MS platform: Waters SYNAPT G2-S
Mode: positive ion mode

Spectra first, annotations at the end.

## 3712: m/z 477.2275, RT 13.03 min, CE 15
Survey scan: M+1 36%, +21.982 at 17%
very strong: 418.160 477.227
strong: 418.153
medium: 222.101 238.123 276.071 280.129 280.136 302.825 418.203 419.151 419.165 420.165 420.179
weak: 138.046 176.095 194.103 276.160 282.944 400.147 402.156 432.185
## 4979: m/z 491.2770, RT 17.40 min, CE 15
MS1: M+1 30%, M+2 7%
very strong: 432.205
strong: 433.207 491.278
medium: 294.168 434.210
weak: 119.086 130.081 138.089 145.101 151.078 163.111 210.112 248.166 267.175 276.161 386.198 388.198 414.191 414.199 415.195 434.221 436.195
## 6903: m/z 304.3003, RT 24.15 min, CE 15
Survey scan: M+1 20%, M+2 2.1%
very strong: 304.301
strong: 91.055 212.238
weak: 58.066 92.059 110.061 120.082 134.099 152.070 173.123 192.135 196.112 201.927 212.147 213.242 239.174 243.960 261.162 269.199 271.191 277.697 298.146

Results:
3712 (477.2275): Formula C23H25FN10O ([M+H]+), rings plus double bonds: 16. No structure assigned.
Assigned peaks: 477.227 = C23H26FN10O+ precursor | 420.165 = C20H19FN9O+ (C3H7N lost) | 419.151 = C19H16FN10O+ (C4H10 lost) | 418.203 = C21H24N9O+ (C2H2FN lost) | 418.153 = C20H17FN9O+ (C3H9N lost) | 402.156 = C20H17FN9+ (C3H9NO lost) | 276.160 = C14H19FN5+ | 194.103 = C8H12N5O+ | 176.095 = C5H11FN5O+ | 138.046 = C6H5FN3+
4979 (491.2770): Ion C25H32FN10+; neutral C25H31FN10, RDBE 15; structure open.
Assigned peaks: 491.278 = C25H32FN10+ precursor | 434.221 = C22H25FN9+ (C3H7N lost) | 432.205 = C22H23FN9+ (C3H9N lost) | 294.168 = C17H20N5+ | 276.161 = C14H19FN5+
6903 (304.3003): Benzododecinium, CCCCCCCCCCCC[N+](C)(C)Cc1ccccc1 or a close isomer (C21H38N, [M]+). Likely class: Benzene and substituted derivatives.
Assigned peaks: 304.301 = C21H38N+ precursor | 212.238 = C14H30N+ (C7H8 lost) | 91.055 = C7H7+
Ranked candidates for C21H38N [M]+: Benzododecinium, CCCCCCCCCCCC[N+](C)(C)Cc1ccccc1 46% | not listed 54%
